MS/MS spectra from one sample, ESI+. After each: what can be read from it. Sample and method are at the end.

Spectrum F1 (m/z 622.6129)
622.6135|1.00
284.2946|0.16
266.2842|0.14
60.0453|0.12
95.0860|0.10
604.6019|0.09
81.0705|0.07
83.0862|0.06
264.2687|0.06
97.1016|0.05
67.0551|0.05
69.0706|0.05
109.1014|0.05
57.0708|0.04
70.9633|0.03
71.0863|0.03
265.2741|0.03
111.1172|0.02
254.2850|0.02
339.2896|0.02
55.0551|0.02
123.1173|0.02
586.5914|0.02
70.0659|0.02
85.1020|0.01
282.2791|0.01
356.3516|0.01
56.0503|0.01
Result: [M+H]+ of Cer 18:1;O2/22:0, C40H79NO3 (rule-based lipid annotation). Observed at 1213 s.
Peak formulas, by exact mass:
- m/z 55.0551 C4H7+
- m/z 56.0503 C3H6N+
- m/z 57.0708 C4H9+
- m/z 60.0453 C2H6NO+
- m/z 67.0551 C5H7+
- m/z 69.0706 C5H9+
- m/z 70.0659 C4H8N+
- m/z 71.0863 C5H11+
- m/z 81.0705 C6H9+
- m/z 83.0862 C6H11+
- m/z 85.1020 C6H13+
- m/z 95.0860 C7H11+
- m/z 97.1016 C7H13+
- m/z 109.1014 C8H13+
- m/z 111.1172 C8H15+
- m/z 123.1173 C9H15+
- m/z 254.2850 C17H36N+
- m/z 264.2687 C18H34N+
- m/z 266.2842 C18H36N+
- m/z 282.2791 C18H36NO+
- m/z 339.2896 C21H39O3+
- m/z 622.6135 C40H80NO3+ (precursor)

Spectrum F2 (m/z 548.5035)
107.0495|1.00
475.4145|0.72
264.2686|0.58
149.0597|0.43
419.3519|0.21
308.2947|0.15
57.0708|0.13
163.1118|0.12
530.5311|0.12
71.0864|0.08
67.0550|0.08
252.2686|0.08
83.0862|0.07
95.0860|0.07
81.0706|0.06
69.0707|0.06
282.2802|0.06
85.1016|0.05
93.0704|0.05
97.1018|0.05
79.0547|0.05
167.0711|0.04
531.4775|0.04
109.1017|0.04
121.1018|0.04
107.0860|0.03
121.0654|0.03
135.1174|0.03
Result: Lipid: Cer 18:1;O2/17:2 (C35H65NO3, [M+H]+). Double-bond positions are not determined. Observed at 1213 s.
Peak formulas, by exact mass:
- m/z 57.0708 C4H9+
- m/z 67.0550 C5H7+
- m/z 69.0707 C5H9+
- m/z 71.0864 C5H11+
- m/z 79.0547 C6H7+
- m/z 81.0706 C6H9+
- m/z 83.0862 C6H11+
- m/z 85.1016 C6H13+
- m/z 93.0704 C7H9+
- m/z 95.0860 C7H11+
- m/z 97.1018 C7H13+
- m/z 107.0495 C7H7O+
- m/z 149.0597 C9H9O2+
- m/z 163.1118 C11H15O+
- m/z 167.0711 C9H11O3+
- m/z 252.2686 C17H34N+
- m/z 264.2686 C18H34N+
- m/z 282.2802 C18H36NO+
- m/z 308.2947 C20H38NO+
- m/z 419.3519 C27H47O3+
- m/z 475.4145 C31H55O3+ (loss of C4H11N)
- m/z 531.4775 C35H63O3+ (loss of NH3)

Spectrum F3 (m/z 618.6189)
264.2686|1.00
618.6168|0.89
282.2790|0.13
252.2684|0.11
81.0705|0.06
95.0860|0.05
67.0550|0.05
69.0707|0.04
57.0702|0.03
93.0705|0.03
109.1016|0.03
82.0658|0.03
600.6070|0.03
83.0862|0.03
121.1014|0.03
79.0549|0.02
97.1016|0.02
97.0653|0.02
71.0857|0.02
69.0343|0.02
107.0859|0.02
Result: No annotation. Observed at 1214 s.

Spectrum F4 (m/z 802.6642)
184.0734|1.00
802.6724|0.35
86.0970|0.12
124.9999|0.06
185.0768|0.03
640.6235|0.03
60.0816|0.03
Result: Lipid: PC O-38:1 (C46H92NO7P, [M+H]+). Sum composition; the individual chains are not resolved. Observed at 1214 s.
Peak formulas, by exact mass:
- m/z 86.0970 C5H12N+
- m/z 124.9999 C2H6O4P+
- m/z 802.6724 C46H93NO7P+ (precursor)

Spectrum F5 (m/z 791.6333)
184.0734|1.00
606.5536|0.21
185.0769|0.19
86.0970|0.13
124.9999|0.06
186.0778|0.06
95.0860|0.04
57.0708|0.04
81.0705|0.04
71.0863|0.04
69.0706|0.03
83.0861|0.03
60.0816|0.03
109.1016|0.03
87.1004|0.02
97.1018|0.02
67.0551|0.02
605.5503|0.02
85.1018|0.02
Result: No annotation. Observed at 1214 s.

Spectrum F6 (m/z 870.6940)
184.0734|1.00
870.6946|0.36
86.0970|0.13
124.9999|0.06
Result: Ion C50H97NO8P+, likely [M+H]+ of C50H96NO8P; structure open. Likely class: Glycerophospholipids. Observed at 1215 s.
Peak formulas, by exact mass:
- m/z 86.0970 C5H12N+
- m/z 124.9999 C2H6O4P+
- m/z 870.6946 C50H97NO8P+ (precursor)

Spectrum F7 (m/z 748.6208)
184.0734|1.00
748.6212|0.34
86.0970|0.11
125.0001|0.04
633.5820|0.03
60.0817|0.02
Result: ether phosphatidylcholine; PC O-34:0; C42H86NO7P; [M+H]+. Sum composition; the individual chains are not resolved. Observed at 1215 s.
Peak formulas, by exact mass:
- m/z 86.0970 C5H12N+
- m/z 125.0001 C2H6O4P+
- m/z 748.6212 C42H87NO7P+ (precursor)

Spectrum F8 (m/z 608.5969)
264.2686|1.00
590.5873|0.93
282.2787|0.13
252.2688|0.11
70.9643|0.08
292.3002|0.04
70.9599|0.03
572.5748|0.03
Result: Fragments are those of a ceramide. Mass fits Cer 18:1;O2/21:0, C39H77NO3, as [M+H]+. Observed at 1216 s.
Peak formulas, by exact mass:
- m/z 252.2688 C17H34N+
- m/z 264.2686 C18H34N+
- m/z 292.3002 C20H38N+
- m/z 590.5873 C39H76NO2+ (loss of H2O)

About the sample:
Organism: Mus musculus
Mass spectrometer: Q Exactive
Run details: method: reverse phase LC, Q Exactive, positive mode; extract: chloroform lipid extract, 3x diluted; genotype: wild type; material: whole brain
Project: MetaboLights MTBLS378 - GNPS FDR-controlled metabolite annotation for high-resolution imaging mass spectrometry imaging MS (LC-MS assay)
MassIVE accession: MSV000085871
